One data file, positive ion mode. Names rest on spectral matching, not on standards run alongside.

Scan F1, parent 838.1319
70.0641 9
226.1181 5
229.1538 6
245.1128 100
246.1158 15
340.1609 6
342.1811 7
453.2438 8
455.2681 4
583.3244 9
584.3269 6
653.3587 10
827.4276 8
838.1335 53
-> Unknown. It comes off at 7.6 min.

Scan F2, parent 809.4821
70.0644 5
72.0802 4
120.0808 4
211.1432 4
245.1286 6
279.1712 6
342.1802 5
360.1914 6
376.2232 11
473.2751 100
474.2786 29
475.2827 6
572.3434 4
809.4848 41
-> No annotation. It comes off at 8.0 min.

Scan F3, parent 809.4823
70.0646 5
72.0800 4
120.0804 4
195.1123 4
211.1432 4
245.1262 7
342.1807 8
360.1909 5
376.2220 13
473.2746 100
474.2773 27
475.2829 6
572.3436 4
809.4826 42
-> No annotation. It comes off at 8.2 min.

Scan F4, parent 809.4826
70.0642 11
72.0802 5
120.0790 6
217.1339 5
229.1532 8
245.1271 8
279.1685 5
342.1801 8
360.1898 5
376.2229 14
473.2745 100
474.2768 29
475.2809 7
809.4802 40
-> No annotation. It comes off at 8.2 min.

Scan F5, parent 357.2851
70.0644 17 C4H8N+
72.0799 2 C4H10N+
95.0850 5 C7H11+
97.0755 2 C5H9N2+
109.1004 2 C8H13+
112.0860 10 C5H10N3+
114.1016 3 C5H12N3+
115.0860 7 C5H11N2O+
116.0702 23 C5H10NO2+
130.0972 5 C5H12N3O+
158.0917 21 C6H12N3O2+
175.1180 14 C6H15N4O2+
298.2362 6 C17H32NO3+ (CH5N3 lost)
357.2846 100 C18H37N4O3+ precursor
-> Putatively Arg-C12:0 (C18H36N4O3, [M+H]+): CCCCCCCCCCCC(=O)NC(CCCN=C(N)N)C(=O)O Chain, branch and double-bond positions are not determined. It comes off at 9.1 min.

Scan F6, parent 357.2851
70.0644 19 C4H8N+
72.0799 3 C4H10N+
95.0849 4 C7H11+
97.0753 3 C5H9N2+
109.1006 2 C8H13+
112.0865 11 C5H10N3+
114.1018 5 C5H12N3+
115.0859 8 C5H11N2O+
116.0698 30 C5H10NO2+
130.0969 8 C5H12N3O+
158.0915 26 C6H12N3O2+
175.1183 19 C6H15N4O2+
298.2365 7 C17H32NO3+ (CH5N3 lost)
357.2853 100 C18H37N4O3+ precursor
-> Level 2: Arg-C12:0 | C18H36N4O3 | [M+H]+ | CCCCCCCCCCCC(=O)NC(CCCN=C(N)N)C(=O)O The spectrum does not place double bonds or branches. It comes off at 9.1 min.

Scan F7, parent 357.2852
70.0649 16 C4H8N+
95.0850 5 C7H11+
97.0753 3 C5H9N2+
109.1004 3 C8H13+
112.0860 10 C5H10N3+
114.1028 4 C5H12N3+
115.0858 4 C5H11N2O+
116.0702 23 C5H10NO2+
130.0972 8 C5H12N3O+
158.0918 21 C6H12N3O2+
175.1187 17 C6H15N4O2+
298.2366 4 C17H32NO3+ (CH5N3 lost)
357.2845 100 C18H37N4O3+ precursor
-> [M+H]+ of C18H36N4O3. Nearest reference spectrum Arg-C12:0, CCCCCCCCCCCC(=O)NC(CCCN=C(N)N)C(=O)O; the fit is partial, so an isomer is as likely. Chain, branch and double-bond positions are not determined. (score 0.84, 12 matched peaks). It comes off at 9.1 min.

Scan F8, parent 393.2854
209.1277 10 C11H17N2O2+
218.1284 3
275.1757 7 C16H23N2O2+
292.2011 13 C16H26N3O2+
293.1867 9 C16H25N2O3+
302.1854 20 C19H26O3+•
303.1879 3
376.2587 100 C21H34N3O3+ (NH3 lost)
377.2623 26
378.2646 2
-> The ion is C21H37N4O3+. (p = 0.97). It comes off at 9.5 min.

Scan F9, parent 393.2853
209.1277 9 C11H17N2O2+
218.1283 3
275.1745 6 C16H23N2O2+
292.2007 11 C16H26N3O2+
293.1845 9 C16H25N2O3+
302.1856 19 C19H26O3+•
303.1879 3
376.2588 100 C21H34N3O3+ (NH3 lost)
377.2619 20
378.2664 2
-> The ion is C21H37N4O3+. Likely class: Benzene and substituted derivatives. (p = 0.97). It comes off at 9.5 min.

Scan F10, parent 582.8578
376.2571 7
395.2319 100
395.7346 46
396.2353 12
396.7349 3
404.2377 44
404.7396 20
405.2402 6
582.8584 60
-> Unassigned. It comes off at 9.6 min.

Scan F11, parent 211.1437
70.0648 18 C4H8N+
86.0965 23 C5H12N+
98.0603 20 C5H8NO+
138.1279 9 C9H16N+ (C2H3NO2 lost)
154.0739 11 C7H10N2O2+•
211.1442 100 C11H19N2O2+ precursor
-> Level 3: C11H18N2O2 | [M+H]+ | Cyclo(proline-leucine) or isomer | CC(C)CC1NC(=O)C2CCCN2C1=O. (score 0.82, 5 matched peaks). It comes off at 13.0 min.

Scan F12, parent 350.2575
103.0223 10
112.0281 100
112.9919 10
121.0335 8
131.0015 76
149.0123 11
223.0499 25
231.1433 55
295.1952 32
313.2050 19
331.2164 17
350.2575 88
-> No confident match or formula. It comes off at 14.5 min.

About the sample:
Sample origin: Burkholderia
Acquired on: impact
Preparation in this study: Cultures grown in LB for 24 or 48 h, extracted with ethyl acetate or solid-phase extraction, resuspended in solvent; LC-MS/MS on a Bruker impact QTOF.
Strain: Burkholderia cenocepacia K56-2
Extract: solid-phase extraction
Medium: LB
Time: 48 h
Data set: Burkholderia trimethoprim LB
Tags: Burkholderia, Trimethoprim
Repository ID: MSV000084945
